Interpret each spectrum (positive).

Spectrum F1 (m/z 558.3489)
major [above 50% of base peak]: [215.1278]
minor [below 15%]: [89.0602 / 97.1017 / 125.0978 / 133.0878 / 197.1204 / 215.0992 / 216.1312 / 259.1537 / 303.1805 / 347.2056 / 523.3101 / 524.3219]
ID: Ion C25H52NO12+, likely [M+NH4]+ of C25H48O12; structure open. (p = 0.99). Eluted at 3.4 min.
Fragment ions: 89.0602 = C4H9O2+; 97.1017 = C7H13+; 215.1278 = C11H19O4+; 303.1805 = C15H27O6+
Chance of each structure for C25H48O12 [M+NH4]+: O=C(O)CCCCCCCC(=O)OCCOCCOCCOCCOCCOCCOCCOCCO (in silico) (0.13); O=C(CCCCCCCC(=O)OCCOCCOCCOCCO)OCCOCCOCCOCCO (in silico) (0.09); other (0.78)

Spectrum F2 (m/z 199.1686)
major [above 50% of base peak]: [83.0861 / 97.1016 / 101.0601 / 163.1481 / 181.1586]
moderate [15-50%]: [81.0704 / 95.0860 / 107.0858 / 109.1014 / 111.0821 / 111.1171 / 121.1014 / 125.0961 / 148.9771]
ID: The ion is C12H23O2+. (p = 0.92). Eluted at 5.2 min.
Fragment ions: 81.0704 = C6H9+ loss of C6H14O2; 83.0861 = C6H11+ loss of C6H12O2; 95.0860 = C7H11+ loss of C5H12O2; 97.1016 = C7H13+ loss of C5H10O2; 101.0601 = C5H9O2+ loss of C7H14; 107.0858 = C8H11+ loss of C4H12O2; 109.1014 = C8H13+ loss of C4H10O2; 111.1171 = C8H15+ loss of C4H8O2; 121.1014 = C9H13+ loss of C3H10O2; 125.0961 = C8H13O+ loss of C4H10O; 163.1481 = C12H19+ loss of 2 H2O; 181.1586 = C12H21O+ loss of H2O

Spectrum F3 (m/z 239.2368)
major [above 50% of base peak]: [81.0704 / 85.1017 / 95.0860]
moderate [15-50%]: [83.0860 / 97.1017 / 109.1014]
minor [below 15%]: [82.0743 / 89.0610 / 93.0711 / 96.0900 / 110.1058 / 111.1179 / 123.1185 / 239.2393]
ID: The ion is C16H31O+. Class: Fatty Acyls. (p = 1.00). Eluted at 0.2 min.
Fragment ions: 81.0704 = C6H9+ loss of C10H22O; 83.0860 = C6H11+ loss of C10H20O; 85.1017 = C6H13+ loss of C10H18O; 95.0860 = C7H11+ loss of C9H20O; 97.1017 = C7H13+ loss of C9H18O; 109.1014 = C8H13+ loss of C8H18O; 239.2393 = precursor

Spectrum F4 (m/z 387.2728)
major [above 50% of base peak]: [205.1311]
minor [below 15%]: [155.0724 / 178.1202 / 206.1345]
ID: The ion is C20H36N4NaO2+. (p = 0.98). Eluted at 2.9 min.
Fragment ions: 178.1202 = C9H17NNaO+; 205.1311 = C10H18N2NaO+ loss of C10H18N2O

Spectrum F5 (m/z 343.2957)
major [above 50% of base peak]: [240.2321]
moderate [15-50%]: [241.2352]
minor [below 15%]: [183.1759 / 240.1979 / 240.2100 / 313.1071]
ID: The ion is C19H39N2O3+. Class: Carboxylic acids and derivatives. (p = 1.00). Eluted at 4.3 min.
Fragment ions: 240.2321 = C15H30NO+ loss of C4H9NO2

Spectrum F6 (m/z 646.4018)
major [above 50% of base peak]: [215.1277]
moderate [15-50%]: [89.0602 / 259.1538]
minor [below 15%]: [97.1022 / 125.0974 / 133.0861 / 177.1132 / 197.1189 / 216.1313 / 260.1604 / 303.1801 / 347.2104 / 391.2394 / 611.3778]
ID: Ion C29H60NO14+, likely [M+NH4]+ of C29H56O14; structure open. (p = 0.98). Eluted at 3.5 min.
Fragment ions: 89.0602 = C4H9O2+; 133.0861 = C6H13O3+; 215.1277 = C11H19O4+; 303.1801 = C15H27O6+
Chance of each structure for C29H56O14 [M+NH4]+: O=C(O)CCCCCCCC(=O)OCCOCCOCCOCCOCCOCCOCCOCCOCCOCCO (in silico) (0.16); other (0.84)

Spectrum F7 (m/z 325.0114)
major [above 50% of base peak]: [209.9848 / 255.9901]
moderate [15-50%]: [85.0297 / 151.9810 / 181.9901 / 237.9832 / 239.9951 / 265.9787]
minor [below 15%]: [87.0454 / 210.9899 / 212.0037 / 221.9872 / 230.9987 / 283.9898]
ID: Unknown. Eluted at 2.2 min.

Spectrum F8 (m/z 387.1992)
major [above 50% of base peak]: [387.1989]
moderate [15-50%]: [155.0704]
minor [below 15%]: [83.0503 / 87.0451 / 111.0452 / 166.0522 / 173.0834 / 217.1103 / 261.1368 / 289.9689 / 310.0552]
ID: Ion C17H32NaO8+, likely [M+Na]+ of C17H32O8; structure open. This ion alone may not settle the call. (p = 0.92). Eluted at 3.2 min.
Fragment ions: 83.0503 = C5H7O+; 87.0451 = C4H7O2+; 111.0452 = C6H7O2+; 155.0704 = C8H11O3+; 387.1989 = precursor

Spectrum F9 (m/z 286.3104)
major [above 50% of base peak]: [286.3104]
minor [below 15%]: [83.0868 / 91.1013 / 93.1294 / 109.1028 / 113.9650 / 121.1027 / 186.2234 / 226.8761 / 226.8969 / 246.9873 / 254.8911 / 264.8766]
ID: Not annotated. Eluted at 4.1 min.

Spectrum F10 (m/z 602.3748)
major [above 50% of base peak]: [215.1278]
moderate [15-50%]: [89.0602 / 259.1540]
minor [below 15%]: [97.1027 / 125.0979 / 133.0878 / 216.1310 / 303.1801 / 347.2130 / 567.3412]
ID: Ion C27H56NO13+, likely [M+NH4]+ of C27H52O13; structure open. (p = 0.98). Eluted at 3.5 min.
Fragment ions: 89.0602 = C4H9O2+; 215.1278 = C11H19O4+; 259.1540 = C13H23O5+; 303.1801 = C15H27O6+
Chance of each structure for C27H52O13 [M+NH4]+: O=C(O)CCCCCCCC(=O)OCCOCCOCCOCCOCCOCCOCCOCCOCCO (in silico) (0.15); O=C(CCCCCCCC(=O)OCCOCCOCCOCCOCCO)OCCOCCOCCOCCO (in silico) (0.07); other (0.78)

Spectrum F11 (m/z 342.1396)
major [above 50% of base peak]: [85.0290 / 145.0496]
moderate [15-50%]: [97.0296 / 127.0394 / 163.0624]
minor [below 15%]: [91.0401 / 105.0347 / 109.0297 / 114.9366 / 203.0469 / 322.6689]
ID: Ion C12H24NO10+, likely [M+NH4]+ of C12H20O10; structure open. (p = 0.98). Eluted at 1.5 min.
Fragment ions: 85.0290 = C4H5O2+; 91.0401 = C3H7O3+; 97.0296 = C5H5O2+; 105.0347 = C7H5O+; 109.0297 = C6H5O2+; 127.0394 = C6H7O3+; 145.0496 = C6H9O4+ loss of C6H15NO6; 163.0624 = C9H9NO2+•
Chance of each structure for C12H20O10 [M+NH4]+: bis-fructose 2',1:2,1'-dianhydride, OCC1OC2(COC3(CO2)OC(CO)C(O)C3O)C(O)C1O (0.11); OCC1OC(O)C(O)C(O)C1OC1OC2COC(C2O)C1O (0.10); OCC1OC2OCC3(OCC(O)C(O)C3O)OC2C(O)C1O (0.10); OCC1OC2OC3C(OC(CO)C(O)C3O)OC2C(O)C1O (0.10); OCC1OC2OCC3(OC(CO)C(O)C3O)OC2C(O)C1O (0.09); other (0.50)

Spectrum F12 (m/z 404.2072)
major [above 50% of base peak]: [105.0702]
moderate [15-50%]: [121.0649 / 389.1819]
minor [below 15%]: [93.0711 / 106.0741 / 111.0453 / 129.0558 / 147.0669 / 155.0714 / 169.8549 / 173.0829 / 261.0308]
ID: Ion C22H30NO6+, likely [M+NH4]+ of C22H26O6; structure open. (p = 0.94). Eluted at 4.5 min.
Fragment ions: 105.0702 = C8H9+; 121.0649 = C8H9O+; 155.0714 = C8H11O3+
Chance of each structure for C22H26O6 [M+NH4]+: Cc1ccc(C2OC3COC(c4ccc(C)cc4)OC3C(C(O)CO)O2)cc1 (0.47); Cc1ccc(C2OCC(C(O)C(O)C3COC(c4ccc(C)cc4)O3)O2)cc1 (0.09); Cc1ccccc1C1OC2COC(c3ccccc3C)OC2C(C(O)CO)O1 (0.04); Cc1ccc(C2OCC(C3OC(c4ccc(C)cc4)OC3C(O)CO)O2)cc1 (0.03); other (0.37)

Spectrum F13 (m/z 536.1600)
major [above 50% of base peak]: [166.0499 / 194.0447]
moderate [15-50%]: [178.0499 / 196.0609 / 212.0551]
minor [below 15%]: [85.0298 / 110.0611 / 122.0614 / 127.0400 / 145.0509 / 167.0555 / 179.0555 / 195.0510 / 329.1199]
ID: Ion C21H30NO15+, likely [M+H]+ of C21H29NO15; structure open. Class: Benzoxazines. (p = 0.95). Eluted at 1.9 min.
Fragment ions: 145.0509 = C6H9O4+; 166.0499 = C8H8NO3+; 178.0499 = C9H8NO3+; 194.0447 = C9H8NO4+; 196.0609 = C9H10NO4+
Chance of each structure for C21H29NO15 [M+H]+: DIBOA dihexose, COc1ccc2c(c1)OC(OC1OC(CO)C(O)C(OC3OC(CO)C(O)C(O)C3O)C1O)C(=O)N2O (0.14); COc1ccc2c(c1)OC(OC1OC(CO)C(OC3OC(CO)C(O)C(O)C3O)C(O)C1O)C(=O)N2O (in silico) (0.04); other (0.82)

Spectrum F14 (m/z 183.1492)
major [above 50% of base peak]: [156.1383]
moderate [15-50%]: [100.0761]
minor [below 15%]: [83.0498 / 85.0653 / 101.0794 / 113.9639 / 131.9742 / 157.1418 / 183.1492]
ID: Ion C10H19N2O+, likely [M+H]+ of C10H18N2O; structure open. (p = 0.99). Eluted at 2.9 min.
Fragment ions: 85.0653 = C5H9O+ loss of C5H10N2; 100.0761 = C5H10NO+ loss of C5H9N; 156.1383 = C9H18NO+ loss of HCN; 183.1492 = precursor

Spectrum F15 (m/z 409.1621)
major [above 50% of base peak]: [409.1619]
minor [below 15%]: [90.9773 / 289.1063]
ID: Ion C22H26NaO6+, likely [M+Na]+ of C22H26O6; structure open. This ion alone may not settle the call. (p = 0.91). Eluted at 4.5 min.
Fragment ions: 289.1063 = C14H18NaO5+ loss of C8H8O; 409.1619 = precursor

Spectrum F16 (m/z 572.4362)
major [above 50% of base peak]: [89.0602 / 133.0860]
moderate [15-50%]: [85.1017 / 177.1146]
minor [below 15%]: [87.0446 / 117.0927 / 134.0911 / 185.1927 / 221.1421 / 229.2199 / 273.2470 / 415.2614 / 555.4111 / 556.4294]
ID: The ion is C28H62NO10+. Class: Organooxygen compounds. (p = 1.00). Eluted at 5.2 min.
Fragment ions: 85.1017 = C6H13+; 87.0446 = C4H7O2+; 89.0602 = C4H9O2+; 133.0860 = C6H13O3+; 177.1146 = C11H15NO+•; 555.4111 = C28H59O10+ loss of NH3

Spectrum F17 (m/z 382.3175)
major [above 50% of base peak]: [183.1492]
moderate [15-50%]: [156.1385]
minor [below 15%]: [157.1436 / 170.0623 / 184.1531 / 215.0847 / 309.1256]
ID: The ion is C20H40N5O2+. This ion alone may not settle the call. (p = 0.96). Eluted at 2.9 min.
Fragment ions: 156.1385 = C9H18NO+; 183.1492 = C10H19N2O+ loss of C10H21N3O

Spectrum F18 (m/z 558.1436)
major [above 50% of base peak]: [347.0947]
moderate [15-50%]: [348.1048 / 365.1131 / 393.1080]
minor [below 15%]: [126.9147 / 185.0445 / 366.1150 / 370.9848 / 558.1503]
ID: Ion C21H29NNaO15+, likely [M+Na]+ of C21H29NO15; structure open. (p = 0.95). Eluted at 1.8 min.
Fragment ions: 185.0445 = C8H9O5+; 347.0947 = C12H20NaO10+; 365.1131 = C17H19NO8+•; 393.1080 = C18H19NO9+•; 558.1503 = precursor
Chance of each structure for C21H29NO15 [M+Na]+: COc1ccc2c(c1)OC(OC1OC(COC3OC(CO)C(O)C(O)C3O)C(O)C(O)C1O)C(=O)N2O (in silico) (0.07); COc1ccc2c(c1)OC(OC1OC(CO)C(OC3OC(CO)C(O)C(O)C3O)C(O)C1O)C(=O)N2O (in silico) (0.05); other (0.88)

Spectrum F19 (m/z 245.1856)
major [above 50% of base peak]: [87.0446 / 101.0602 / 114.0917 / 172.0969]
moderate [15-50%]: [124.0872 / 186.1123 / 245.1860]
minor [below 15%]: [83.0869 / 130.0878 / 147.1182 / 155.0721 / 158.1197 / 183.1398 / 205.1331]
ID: The ion is C12H25N2O3+. (p = 1.00). Eluted at 3.6 min.
Fragment ions: 87.0446 = C4H7O2+ loss of C8H18N2O; 101.0602 = C5H9O2+ loss of C7H16N2O; 114.0917 = C6H12NO+ loss of C6H13NO2; 147.1182 = C11H15+ loss of CH10N2O3; 172.0969 = C8H14NO3+ loss of C4H11N; 186.1123 = C9H16NO3+ loss of C3H9N; 245.1860 = precursor

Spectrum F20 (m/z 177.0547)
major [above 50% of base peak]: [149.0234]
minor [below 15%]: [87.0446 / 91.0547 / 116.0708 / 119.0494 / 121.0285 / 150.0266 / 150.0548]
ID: Ion formula probably C10H9O3+. May be an in-source fragment. (p = 0.69). Eluted at 4.4 min.
Fragment ions: 119.0494 = C8H7O+ loss of C2H2O2; 121.0285 = C7H5O2+ loss of C3H4O; 149.0234 = C8H5O3+ loss of C2H4

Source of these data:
Source: Zea mays
Instrument: Q-Exactive
Sample: method: Q-Exactive LC-MS/MS
Dataset: 3D-Maize I
Tags: Maize, Metabolomics, LC-MS/MS
Repository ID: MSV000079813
